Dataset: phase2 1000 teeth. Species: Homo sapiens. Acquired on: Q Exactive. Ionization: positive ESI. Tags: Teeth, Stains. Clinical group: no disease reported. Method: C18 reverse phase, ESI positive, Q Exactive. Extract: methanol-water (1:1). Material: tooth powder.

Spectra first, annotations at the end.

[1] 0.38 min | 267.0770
86.060 2
102.103 3
110.071 3
112.087 2
115.087 3 C5H11N2O+
125.071 1
130.098 6
153.066 1
154.048 2
164.930 3
176.056 4
203.079 52 C9H12N2NaO2+ (loss of CH4OS)
221.087 1
267.078 100 C10H16N2NaO3S+ precursor
[2] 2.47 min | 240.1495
93.057 1
106.065 5 C7H8N+ from *Nc1ccccc1C
108.081 18 C7H10N+ from *Nc1ccccc1C
116.049 1 C8H6N+
133.076 19 C8H9N2+ from *C(N)=Nc1ccccc1C
134.060 1
223.123 9 C15H15N2+ (loss of NH3)
240.150 100 C15H18N3+ precursor
[3] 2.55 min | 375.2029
120.081 100 C8H10N+
141.102 12 C7H13N2O+
165.102 4
169.097 2
211.108 30 C10H15N2O3+
[4] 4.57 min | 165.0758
81.034 5 C5H5O+ (loss of CH8O4)
83.049 100 C5H7O+ (loss of CH6O4)
85.029 82 C4H5O2+ (loss of C2H8O3)
87.044 7 C4H7O2+ (loss of C2H6O3)
95.086 10
99.044 7 C5H7O2+ (loss of CH6O3)
103.039 38 C4H7O3+ (loss of C2H6O2)
107.060 5
109.101 19
111.044 63 C6H7O2+ (loss of 3 H2O)
119.085 9
120.081 27
123.117 5
129.055 51 C6H9O3+ (loss of 2 H2O)
137.060 7
137.096 6
147.065 21 C6H11O4+ (loss of H2O)
165.078 8
[5] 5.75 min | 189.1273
119.086 24 C9H11+ (loss of C4H6O)
145.101 100 C11H13+ (loss of C2H4O)
156.094 4
161.133 4 C12H17+ (loss of CO)
171.117 7 C13H15+ (loss of H2O)
189.128 42 C13H17O+ precursor
[6] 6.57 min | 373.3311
81.070 28 C6H9+
83.086 50 C6H11+
85.101 22 C6H13+
95.086 52 C7H11+
97.101 66 C7H13+
109.101 72 C8H13+
111.117 52 C8H15+
113.060 30 C6H9O2+
121.101 16 C9H13+
123.117 31 C9H15+
127.075 19 C7H11O2+
139.112 17 C9H15O+
249.258 19
277.289 33 C20H37+ (loss of C2H8O4)
287.273 48 C21H35+ (loss of CH10O4)
295.299 100 C20H39O+ (loss of C2H6O3)
305.283 65 C21H37O+ (loss of CH8O3)
323.295 27 C21H39O2+ (loss of CH6O2)
[7] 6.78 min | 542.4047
81.070 54 C6H9+
83.085 46 C6H11+
95.085 100 C7H11+
97.101 39 C7H13+
104.071 71 C4H10NO2+
109.101 75 C8H13+
121.101 41 C9H13+
192.138 21 C12H18NO+
198.076 51 C9H12NO4+
256.117 47 C12H18NO5+
264.123 56 C14H18NO4+
265.126 61
282.133 70 C14H20NO5+
283.136 41
289.288 35
314.159 23
403.323 22
506.386 47 C30H52NO5+ (loss of 2 H2O)
[8] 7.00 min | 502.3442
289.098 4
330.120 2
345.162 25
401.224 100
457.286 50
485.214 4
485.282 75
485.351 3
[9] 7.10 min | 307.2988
81.070 43 C6H9+
83.086 34 C6H11+
93.070 14 C7H9+
95.086 93 C7H11+
97.101 38 C7H13+
99.080 24 C6H11O+
107.086 38 C8H11+
109.101 67 C8H13+
111.080 13 C7H11O+
111.117 19 C8H15+
121.101 37 C9H13+
123.117 39 C9H15+
135.117 24 C10H15+
149.133 22 C11H17+
163.148 19 C12H19+
249.258 19 C18H33+ (loss of C3H6O)
289.289 62 C21H37+ (loss of H2O)
307.299 100 C21H39O+ precursor
[10] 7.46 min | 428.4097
81.070 13 C6H9+
83.086 14 C6H11+
85.101 17 C6H13+
95.086 35 C7H11+
97.101 19 C7H13+
99.080 30 C6H11O+
107.086 13 C8H11+
109.101 60 C8H13+
111.080 27 C7H11O+
111.117 13 C8H15+
121.101 14 C9H13+
123.117 23 C9H15+
127.112 50 C8H15O+
169.122 100 C10H17O2+
289.289 60
307.299 55
337.347 55 C23H45O+ (loss of C3H9NO2)
379.357 67 C25H47O2+ (loss of CH7NO)
[11] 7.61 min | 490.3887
81.070 20 C6H9+
83.086 18 C6H11+
85.101 18 C6H13+
95.086 54 C7H11+
97.101 19 C7H13+
107.086 22 C8H11+
109.101 36 C8H13+
121.101 27 C9H13+
123.117 21 C9H15+
128.071 95 C6H10NO2+
166.086 22 C9H12NO2+
172.060 94 C7H10NO4+
184.097 97 C9H14NO3+
220.133 53 C13H18NO2+
280.154 32 C15H22NO4+
289.289 56 C21H37+
454.367 32 C30H48NO2+ (loss of 2 H2O)
490.389 100 C30H52NO4+ precursor

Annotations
1 (267.0770): C10H16N2NaO3S+; most likely C10H16N2O3S as [M+Na]+. No structure assigned. Likely class: Carboxylic acids and derivatives. This ion alone may not settle the call.
2 (240.1495): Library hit: Ditolylguanidine; C15H17N3; [M+H]+; Cc1ccccc1N=C(N)Nc1ccccc1C. (Benzenoids > Benzene and substituted derivatives)
3 (375.2029): Best ion formula, uncertain: C19H27N4O4+. (p = 0.66).
Candidates for C19H26N4O4 [M+H]+, with the chance of each: CC(C)CC1NC(=O)C(CC(=O)NC(Cc2ccccc2)C(N)=O)NC1=O (in silico), p=0.13; something else, p=0.87
4 (165.0758): The ion is best explained as C6H13O5+.
5 (189.1273): The ion is C13H17O+.
6 (373.3311): C22H45O4+; most likely C22H44O4 as [M+H]+. No structure assigned. Likely class: Fatty Acyls. (p = 1.00)
7 (542.4047): Best ion formula, uncertain: C30H56NO7+. (p = 0.79)
8 (502.3442): No confident match or formula.
9 (307.2988): The ion is C21H39O+.
10 (428.4097): C26H54NO3+; most likely C26H50O3 as [M+NH4]+. No structure assigned. (p = 0.98)
11 (490.3887): The ion is C30H52NO4+. (p = 0.98)
